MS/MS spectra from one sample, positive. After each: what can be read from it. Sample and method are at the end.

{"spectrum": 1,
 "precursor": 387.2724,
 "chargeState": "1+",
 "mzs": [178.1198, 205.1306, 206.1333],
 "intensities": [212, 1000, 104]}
The ion is C20H36N4NaO2+. Confidence 0.98. RT 3.5 min.
Assigned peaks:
205.1306: C10H18N2NaO+
178.1198: C9H17NNaO+

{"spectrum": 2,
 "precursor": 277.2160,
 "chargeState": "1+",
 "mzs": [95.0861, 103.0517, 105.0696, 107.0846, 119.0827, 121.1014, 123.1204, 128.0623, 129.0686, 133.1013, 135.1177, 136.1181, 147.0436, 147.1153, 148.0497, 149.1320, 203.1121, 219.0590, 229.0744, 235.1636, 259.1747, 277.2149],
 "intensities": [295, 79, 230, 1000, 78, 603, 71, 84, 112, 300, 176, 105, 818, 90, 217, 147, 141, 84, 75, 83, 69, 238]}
The ion is C18H29O2+. Confidence 1.00. RT 5.8 min.
Assigned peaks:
277.2149: C18H29O2+ precursor
149.1320: C11H17+
135.1177: C10H15+
133.1013: C10H13+
121.1014: C9H13+
107.0846: C8H11+
105.0696: C8H9+
95.0861: C7H11+

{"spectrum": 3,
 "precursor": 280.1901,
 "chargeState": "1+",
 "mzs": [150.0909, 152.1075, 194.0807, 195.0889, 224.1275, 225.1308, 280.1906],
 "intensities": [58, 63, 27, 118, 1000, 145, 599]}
Ion C16H26NO3+, likely [M+H]+ of C16H25NO3; structure open. Confidence 0.97. RT 6.0 min.
Assigned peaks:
280.1906: C16H26NO3+ precursor
224.1275: C12H18NO3+ (loss of C4H8)
195.0889: C10H13NO3+•
152.1075: C9H14NO+
150.0909: C9H12NO+

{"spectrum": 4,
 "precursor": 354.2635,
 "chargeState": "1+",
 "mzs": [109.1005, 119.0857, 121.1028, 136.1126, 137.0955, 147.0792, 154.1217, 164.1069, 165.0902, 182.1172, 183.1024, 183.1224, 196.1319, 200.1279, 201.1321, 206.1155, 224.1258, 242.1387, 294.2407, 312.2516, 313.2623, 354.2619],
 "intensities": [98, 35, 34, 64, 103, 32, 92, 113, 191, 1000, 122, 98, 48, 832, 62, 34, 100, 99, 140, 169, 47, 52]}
The ion is C20H36NO4+. Confidence 1.00. RT 6.1 min.
Assigned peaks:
354.2619: C20H36NO4+ precursor
312.2516: C18H34NO3+ (loss of C2H2O)
242.1387: C12H20NO4+
200.1279: C10H18NO3+
183.1024: C10H15O3+
182.1172: C10H16NO2+
165.0902: C10H13O2+
164.1069: C10H14NO+
154.1217: C9H16NO+
137.0955: C9H13O+
136.1126: C9H14N+
109.1005: C8H13+

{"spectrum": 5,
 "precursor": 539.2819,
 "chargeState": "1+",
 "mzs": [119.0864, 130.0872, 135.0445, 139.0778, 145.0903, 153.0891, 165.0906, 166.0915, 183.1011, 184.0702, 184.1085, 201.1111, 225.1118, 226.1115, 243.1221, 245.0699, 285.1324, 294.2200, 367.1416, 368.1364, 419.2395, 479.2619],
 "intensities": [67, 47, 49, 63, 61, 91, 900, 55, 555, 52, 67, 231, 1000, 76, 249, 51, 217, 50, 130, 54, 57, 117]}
Ion C26H44NaO10+, likely [M+Na]+ of C26H44O10; structure open. Likely class: Carboxylic acids and derivatives. Confidence 0.93. RT 6.5 min.
Assigned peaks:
479.2619: C24H40NaO8+ (loss of C2H4O2)
419.2395: C22H36NaO6+
285.1324: C14H21O6+
243.1221: C12H19O5+
225.1118: C12H17O4+
201.1111: C10H17O4+
183.1011: C10H15O3+
165.0906: C10H13O2+
153.0891: C7H14NaO2+
135.0445: C8H7O2+
119.0864: C9H11+

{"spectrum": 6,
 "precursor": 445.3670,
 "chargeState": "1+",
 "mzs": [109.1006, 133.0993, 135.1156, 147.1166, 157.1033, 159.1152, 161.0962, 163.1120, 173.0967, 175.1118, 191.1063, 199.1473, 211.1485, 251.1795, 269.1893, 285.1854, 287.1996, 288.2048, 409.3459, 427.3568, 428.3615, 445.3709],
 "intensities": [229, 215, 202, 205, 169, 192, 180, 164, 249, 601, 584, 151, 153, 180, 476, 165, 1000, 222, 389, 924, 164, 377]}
The ion is C29H49O3+. Likely class: Steroids and steroid derivatives. Confidence 1.00. RT 6.6 min.
Assigned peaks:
445.3709: C29H49O3+ precursor
427.3568: C29H47O2+ (loss of H2O)
409.3459: C29H45O+ (loss of 2 H2O)
287.1996: C19H27O2+
211.1485: C16H19+
199.1473: C15H19+
191.1063: C12H15O2+
175.1118: C12H15O+
173.0967: C12H13O+
163.1120: C11H15O+
161.0962: C11H13O+
147.1166: C11H15+
109.1006: C8H13+

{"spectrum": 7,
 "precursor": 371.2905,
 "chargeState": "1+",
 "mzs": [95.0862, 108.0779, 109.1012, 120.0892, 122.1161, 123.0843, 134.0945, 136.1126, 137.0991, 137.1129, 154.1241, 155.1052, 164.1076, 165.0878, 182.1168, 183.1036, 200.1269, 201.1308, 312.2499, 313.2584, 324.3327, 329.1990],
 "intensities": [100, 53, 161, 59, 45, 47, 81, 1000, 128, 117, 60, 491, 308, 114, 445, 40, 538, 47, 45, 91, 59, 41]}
Ion C20H39N2O4+, likely [M+NH4]+ of C20H35NO4; structure open. Confidence 0.95. RT 6.9 min.
Assigned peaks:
200.1269: C10H18NO3+
182.1168: C10H16NO2+
165.0878: C5H13N2O4+
164.1076: C10H14NO+
136.1126: C9H14N+
109.1012: C8H13+
95.0862: C7H11+

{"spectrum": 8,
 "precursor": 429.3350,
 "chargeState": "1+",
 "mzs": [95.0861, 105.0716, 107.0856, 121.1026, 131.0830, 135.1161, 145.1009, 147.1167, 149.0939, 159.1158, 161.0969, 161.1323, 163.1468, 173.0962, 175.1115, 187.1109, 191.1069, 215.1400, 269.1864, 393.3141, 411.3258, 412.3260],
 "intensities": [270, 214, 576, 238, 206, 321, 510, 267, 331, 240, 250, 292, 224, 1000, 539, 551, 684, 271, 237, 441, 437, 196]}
Ion C28H45O3+, likely [M+H]+ of C28H44O3; structure open. Likely class: Steroids and steroid derivatives. Confidence 0.76. RT 8.1 min.
Candidates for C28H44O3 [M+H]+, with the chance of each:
Ergosterol peroxide, CC(C)C(C)C=CC(C)C1CCC2C1(C)CCC1C23C=CC2(CC(O)CCC12C)OO3: 0.30
CC(C)CC=CC(C)C1CCC2C1(C)CCC1C23C=CC2(CC(C)(O)CCC12C)OO3: 0.09
CC(C)C(C)C=CC(C)C1CCC2(C)C1CCC1C3(C)CCC(O)CC34C=CC12OO4: 0.04
none of these: 0.57
Assigned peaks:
411.3258: C28H43O2+ (loss of H2O)
393.3141: C28H41O+ (loss of 2 H2O)
191.1069: C12H15O2+
187.1109: C13H15O+
175.1115: C12H15O+
173.0962: C12H13O+
161.1323: C12H17+
161.0969: C11H13O+
159.1158: C12H15+
147.1167: C11H15+
145.1009: C11H13+
135.1161: C10H15+
107.0856: C8H11+
95.0861: C7H11+

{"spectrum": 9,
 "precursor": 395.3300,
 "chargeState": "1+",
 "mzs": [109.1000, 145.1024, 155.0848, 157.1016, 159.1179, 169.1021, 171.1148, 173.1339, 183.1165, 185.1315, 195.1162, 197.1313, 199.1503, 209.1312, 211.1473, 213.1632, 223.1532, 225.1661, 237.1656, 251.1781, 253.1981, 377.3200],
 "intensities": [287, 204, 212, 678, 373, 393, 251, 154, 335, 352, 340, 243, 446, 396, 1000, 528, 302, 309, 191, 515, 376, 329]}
The ion is C28H43O+. Confidence 1.00. RT 8.1 min.
Candidates, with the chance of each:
Cerevisterol, CC(C)C(C)C=CC(C)C1CCC2C3=CC(O)C4(O)CC(O)CCC4(C)C3CCC21C as [M+H-2H2O]+: 0.17
ergosta-5,7,22,24(28)-tetraen-3beta-ol, C=C(C=CC(C)C1CCC2C3=CC=C4CC(O)CCC4(C)C3CCC21C)C(C)C as [M+H]+: 0.14
2beta,3beta,12alpha-trihydroxyergosta-7,22-diene, CC(C)C(C)C=CC(C)C1CCC2C3=CCC4CC(O)C(O)CC4(C)C3CC(O)C21C as [M+H-2H2O]+: 0.06
none of these: 0.63
Assigned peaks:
377.3200: C28H41+ (loss of H2O)
251.1781: C19H23+
213.1632: C16H21+
211.1473: C16H19+
209.1312: C16H17+
197.1313: C15H17+
195.1162: C15H15+
185.1315: C14H17+
183.1165: C14H15+
157.1016: C12H13+
155.0848: C12H11+

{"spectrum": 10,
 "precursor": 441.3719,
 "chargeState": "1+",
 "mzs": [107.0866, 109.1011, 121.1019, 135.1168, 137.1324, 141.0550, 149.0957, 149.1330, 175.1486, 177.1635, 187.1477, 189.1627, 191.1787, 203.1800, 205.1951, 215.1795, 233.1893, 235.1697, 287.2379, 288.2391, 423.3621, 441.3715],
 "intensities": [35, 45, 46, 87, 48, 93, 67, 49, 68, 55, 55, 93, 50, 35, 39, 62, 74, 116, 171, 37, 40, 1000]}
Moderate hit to 11-oxo-alpha-amyrin, C1CC2(C)C(CCC3(C)C2C(=O)C=C2C4C(C)C(C)CCC4(C)CCC23C)C(C)(C)C1O; C30H48O2 as [M+H]+. The formula is firmer than the structure. Class: Lipids and lipid-like molecules / Prenol lipids. RT 8.2 min.
Assigned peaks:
441.3715: C30H49O2+ precursor
423.3621: C30H47O+ (loss of H2O)
287.2379: C20H31O+
235.1697: C15H23O2+
233.1893: C16H25O+
215.1795: C16H23+
191.1787: C14H23+
189.1627: C14H21+
187.1477: C14H19+
177.1635: C13H21+
175.1486: C13H19+
149.1330: C11H17+
149.0957: C10H13O+
137.1324: C10H17+
135.1168: C10H15+
121.1019: C9H13+
109.1011: C8H13+

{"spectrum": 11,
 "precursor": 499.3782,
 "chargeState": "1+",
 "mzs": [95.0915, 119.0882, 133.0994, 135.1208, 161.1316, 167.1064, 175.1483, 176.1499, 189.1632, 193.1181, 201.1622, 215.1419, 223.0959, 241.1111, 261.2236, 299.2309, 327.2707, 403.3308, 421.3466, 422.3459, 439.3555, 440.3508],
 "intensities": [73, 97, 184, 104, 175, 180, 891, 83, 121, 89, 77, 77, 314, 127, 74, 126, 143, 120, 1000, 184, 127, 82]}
The ion is C32H51O4+. Confidence 1.00. RT 8.2 min.
Assigned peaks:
439.3555: C30H47O2+ (loss of C2H4O2)
421.3466: C30H45O+ (loss of C2H6O3)
223.0959: C12H15O4+
215.1419: C15H19O+
189.1632: C14H21+
175.1483: C13H19+
167.1064: C10H15O2+
161.1316: C12H17+

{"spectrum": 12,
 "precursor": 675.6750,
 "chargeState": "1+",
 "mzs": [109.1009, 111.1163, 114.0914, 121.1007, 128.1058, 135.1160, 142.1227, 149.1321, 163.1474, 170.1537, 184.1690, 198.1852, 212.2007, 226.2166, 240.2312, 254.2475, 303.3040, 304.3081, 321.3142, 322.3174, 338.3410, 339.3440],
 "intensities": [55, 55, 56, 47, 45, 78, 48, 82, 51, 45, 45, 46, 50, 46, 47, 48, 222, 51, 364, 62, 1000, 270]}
The ion is C44H87N2O2+. Likely class: Fatty Acyls. Confidence 0.99. RT 8.4 min.
Assigned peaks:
338.3410: C22H44NO+
321.3142: C22H41O+
303.3040: C22H39+
254.2475: C16H32NO+
240.2312: C15H30NO+
226.2166: C14H28NO+
212.2007: C13H26NO+
198.1852: C12H24NO+
184.1690: C11H22NO+
170.1537: C10H20NO+
163.1474: C12H19+
149.1321: C11H17+
142.1227: C8H16NO+
135.1160: C10H15+
121.1007: C9H13+
114.0914: C6H12NO+
111.1163: C8H15+
109.1009: C8H13+

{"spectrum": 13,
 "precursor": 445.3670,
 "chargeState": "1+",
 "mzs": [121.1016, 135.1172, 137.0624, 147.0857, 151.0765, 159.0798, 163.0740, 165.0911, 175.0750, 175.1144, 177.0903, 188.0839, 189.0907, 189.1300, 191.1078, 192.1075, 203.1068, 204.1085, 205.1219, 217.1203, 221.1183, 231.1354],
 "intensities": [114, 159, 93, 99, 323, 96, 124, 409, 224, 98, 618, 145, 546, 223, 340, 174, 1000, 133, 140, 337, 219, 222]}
The ion is C29H49O3+. Confidence 0.91. RT 8.5 min.
Candidates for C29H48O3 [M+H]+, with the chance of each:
CC(=CC(=O)c1c(C)c(O)c(C)c(C)c1O)CCCC(C)CCCC(C)CCCC(C)C: 0.08
CC(C)=CCCC(C)CCCC(C)CCCC1(C)Oc2c(C)c(C)c(O)c(C)c2CC1O (in silico): 0.04
Cc1c(C)c2c(c(C)c1O)CC(=O)C(C)(CCCC(C)CCCC(C)CCCC(C)C)O2: 0.03
none of these: 0.85
Assigned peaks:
205.1219: C13H17O2+
203.1068: C13H15O2+
189.0907: C12H13O2+
188.0839: C12H12O2+•
177.0903: C11H13O2+
175.0750: C11H11O2+
165.0911: C10H13O2+
159.0798: C11H11O+
135.1172: C10H15+
121.1016: C9H13+

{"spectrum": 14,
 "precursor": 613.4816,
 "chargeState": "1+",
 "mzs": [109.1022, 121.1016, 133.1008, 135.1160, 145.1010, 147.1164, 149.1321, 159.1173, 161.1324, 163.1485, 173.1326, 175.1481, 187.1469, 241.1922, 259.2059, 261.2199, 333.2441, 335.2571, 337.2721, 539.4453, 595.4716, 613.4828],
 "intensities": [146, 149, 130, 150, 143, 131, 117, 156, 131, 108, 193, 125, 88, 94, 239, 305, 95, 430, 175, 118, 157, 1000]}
Ion C39H65O5+, likely [M+H]+ of C39H64O5; structure open. Likely class: Glycerolipids. Confidence 0.94. RT 8.8 min.
Assigned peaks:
613.4828: C39H65O5+ precursor
595.4716: C39H63O4+ (loss of H2O)
539.4453: C36H59O3+ (loss of C3H6O2)
337.2721: C21H37O3+
335.2571: C21H35O3+
261.2199: C18H29O+
259.2059: C18H27O+
175.1481: C13H19+
173.1326: C13H17+
163.1485: C12H19+
161.1324: C12H17+
159.1173: C12H15+
149.1321: C11H17+
147.1164: C11H15+
145.1010: C11H13+
135.1160: C10H15+
133.1008: C10H13+
121.1016: C9H13+

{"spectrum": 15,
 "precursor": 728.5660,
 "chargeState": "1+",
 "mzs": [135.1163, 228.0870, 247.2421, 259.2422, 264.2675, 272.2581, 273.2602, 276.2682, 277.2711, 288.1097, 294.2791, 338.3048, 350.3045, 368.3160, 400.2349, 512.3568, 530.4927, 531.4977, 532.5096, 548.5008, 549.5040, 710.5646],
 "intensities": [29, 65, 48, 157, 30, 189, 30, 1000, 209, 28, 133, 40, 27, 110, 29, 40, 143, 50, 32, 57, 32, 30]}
[M+H]+ of HexCer 35:2;O3, C41H77NO9. Confidence 0.95. RT 8.8 min.
Assigned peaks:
548.5008: C35H66NO3+
530.4927: C35H64NO2+
512.3568: C28H50NO7+
368.3160: C22H42NO3+
338.3048: C21H40NO2+
294.2791: C19H36NO+
276.2682: C19H34N+
272.2581: C16H34NO2+
259.2422: C19H31+
247.2421: C18H31+
228.0870: C10H14NO5+

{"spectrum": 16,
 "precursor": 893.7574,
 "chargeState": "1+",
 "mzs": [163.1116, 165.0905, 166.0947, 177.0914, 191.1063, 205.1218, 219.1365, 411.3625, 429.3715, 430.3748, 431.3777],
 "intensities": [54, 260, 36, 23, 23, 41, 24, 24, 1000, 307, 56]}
The ion is C58H101O6+. Confidence 0.97. RT 9.1 min.
Assigned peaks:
429.3715: C29H49O2+
205.1218: C13H17O2+
165.0905: C10H13O2+
163.1116: C11H15O+

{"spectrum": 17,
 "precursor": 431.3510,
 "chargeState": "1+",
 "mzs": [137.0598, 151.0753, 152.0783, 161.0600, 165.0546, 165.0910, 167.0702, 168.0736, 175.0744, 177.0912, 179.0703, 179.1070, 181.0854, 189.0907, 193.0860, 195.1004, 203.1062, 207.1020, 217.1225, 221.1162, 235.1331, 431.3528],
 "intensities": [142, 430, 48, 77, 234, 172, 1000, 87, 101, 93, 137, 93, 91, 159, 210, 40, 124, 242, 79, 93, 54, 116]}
Tentative composition C28H47O3+. Confidence 0.72. RT 9.2 min.
Assigned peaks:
431.3528: C28H47O3+ precursor
235.1331: C14H19O3+
221.1162: C13H17O3+
217.1225: C14H17O2+
207.1020: C12H15O3+
203.1062: C13H15O2+
193.0860: C11H13O3+
189.0907: C12H13O2+
181.0854: C10H13O3+
179.1070: C11H15O2+
179.0703: C10H11O3+
177.0912: C11H13O2+
175.0744: C11H11O2+
167.0702: C9H11O3+
165.0910: C10H13O2+
165.0546: C9H9O3+
161.0600: C10H9O2+
151.0753: C9H11O2+
137.0598: C8H9O2+

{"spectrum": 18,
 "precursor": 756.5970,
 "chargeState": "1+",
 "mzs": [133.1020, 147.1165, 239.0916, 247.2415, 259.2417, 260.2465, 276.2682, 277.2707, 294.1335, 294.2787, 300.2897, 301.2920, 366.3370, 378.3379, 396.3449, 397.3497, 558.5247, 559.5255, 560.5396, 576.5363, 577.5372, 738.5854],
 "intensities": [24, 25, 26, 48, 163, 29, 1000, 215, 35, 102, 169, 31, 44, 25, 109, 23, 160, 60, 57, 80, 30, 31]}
Ion C43H82NO9+, likely [M+H]+ of C43H81NO9; structure open. Likely class: Sphingolipids. Confidence 1.00. RT 9.3 min.
Assigned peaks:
576.5363: C37H70NO3+
560.5396: C37H70NO2+
558.5247: C37H68NO2+
396.3449: C24H46NO3+
366.3370: C23H44NO2+
300.2897: C18H38NO2+
294.2787: C19H36NO+
276.2682: C19H34N+
259.2417: C19H31+
247.2415: C18H31+

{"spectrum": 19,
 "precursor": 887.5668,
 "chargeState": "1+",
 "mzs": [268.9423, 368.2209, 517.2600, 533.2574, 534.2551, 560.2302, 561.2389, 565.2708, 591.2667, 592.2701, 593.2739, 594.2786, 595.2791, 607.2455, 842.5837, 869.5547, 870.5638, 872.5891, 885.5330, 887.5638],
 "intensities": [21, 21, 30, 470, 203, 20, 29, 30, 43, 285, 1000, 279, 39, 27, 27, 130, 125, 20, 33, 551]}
Ion C55H75N4O6+, likely [M+H]+ of C55H74N4O6; structure open. Likely class: Tetrapyrroles and derivatives. Confidence 0.96. RT 10.1 min.
Assigned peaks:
887.5638: C55H75N4O6+ precursor
870.5638: C55H74N4O5+•
869.5547: C55H73N4O5+ (loss of H2O)
593.2739: C35H37N4O5+
592.2701: C37H38NO6+
533.2574: C35H35NO4+•

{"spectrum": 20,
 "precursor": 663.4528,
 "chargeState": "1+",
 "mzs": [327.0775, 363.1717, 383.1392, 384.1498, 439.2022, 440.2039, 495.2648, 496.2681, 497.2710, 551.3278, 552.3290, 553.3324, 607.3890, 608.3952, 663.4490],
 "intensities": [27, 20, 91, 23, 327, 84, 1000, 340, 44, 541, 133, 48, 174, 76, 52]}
[M+H]+ of Tris(2,4-di-tert-butylphenyl)phosphate (C42H63O4P); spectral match. CC(C)(C)c1ccc(OP(=O)(Oc2ccc(C(C)(C)C)cc2C(C)(C)C)Oc2ccc(C(C)(C)C)cc2C(C)(C)C)c(C(C)(C)C)c1. Compound class: Organic acids and derivatives > Organic phosphoric acids and derivatives. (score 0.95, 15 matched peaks). RT 10.3 min.
Assigned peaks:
663.4490: C42H64O4P+ precursor
607.3890: C38H56O4P+ (loss of C4H8)
551.3278: C34H48O4P+
495.2648: C30H40O4P+
439.2022: C26H32O4P+
383.1392: C22H24O4P+
327.0775: C18H16O4P+

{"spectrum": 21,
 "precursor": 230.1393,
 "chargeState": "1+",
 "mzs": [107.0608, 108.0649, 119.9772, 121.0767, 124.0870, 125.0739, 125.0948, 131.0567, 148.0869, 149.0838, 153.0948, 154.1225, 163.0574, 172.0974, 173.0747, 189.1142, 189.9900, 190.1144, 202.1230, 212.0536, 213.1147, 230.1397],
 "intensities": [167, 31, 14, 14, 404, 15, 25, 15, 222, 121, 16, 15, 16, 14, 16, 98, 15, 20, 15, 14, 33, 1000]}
The ion is C12H16N5+. Likely class: Diazines. Confidence 1.00. RT 12.3 min.
Assigned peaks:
230.1397: C12H16N5+ precursor
189.1142: C10H13N4+ (loss of C2H3N)
148.0869: C8H10N3+ (loss of C4H6N2)
124.0870: C6H10N3+
107.0608: C6H7N2+

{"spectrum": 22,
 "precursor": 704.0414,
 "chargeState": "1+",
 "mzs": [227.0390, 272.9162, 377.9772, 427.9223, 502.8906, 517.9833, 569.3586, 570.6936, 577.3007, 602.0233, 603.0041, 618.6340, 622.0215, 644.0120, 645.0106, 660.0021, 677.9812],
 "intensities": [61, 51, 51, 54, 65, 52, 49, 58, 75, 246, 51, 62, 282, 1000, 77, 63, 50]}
Best formula C19H21ClF3N3O20 as [M+H]+; not identified further. RT 12.8 min.
Assigned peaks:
660.0021: C18H18ClF3NO20+ (loss of CH4N2)
644.0120: C18H18ClF3NO19+ (loss of CH4N2O)
603.0041: C16H18ClF2O20+

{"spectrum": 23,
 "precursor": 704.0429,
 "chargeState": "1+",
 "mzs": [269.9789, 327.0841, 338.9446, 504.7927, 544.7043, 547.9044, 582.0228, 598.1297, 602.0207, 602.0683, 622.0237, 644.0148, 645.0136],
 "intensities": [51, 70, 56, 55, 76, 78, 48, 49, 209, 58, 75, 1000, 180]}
Formula only (level 4): C19H21ClF3N3O20, [M+H]+. RT 13.6 min.
Assigned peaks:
645.0136: C16H18ClF2N3O20+•
644.0148: C17H19ClF2N2O20+•

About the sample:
Source: Atta texana
Instrument: maXis
Study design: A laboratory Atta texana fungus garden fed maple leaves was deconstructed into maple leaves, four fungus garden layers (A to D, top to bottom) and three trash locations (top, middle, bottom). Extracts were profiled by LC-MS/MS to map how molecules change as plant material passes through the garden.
Material: fungus garden
Setting: fungus garden layer A
Extract: dichloromethane-methanol (2:1)
Method: C18 reversed phase LC, maXis Q-TOF, ESI positive
Project: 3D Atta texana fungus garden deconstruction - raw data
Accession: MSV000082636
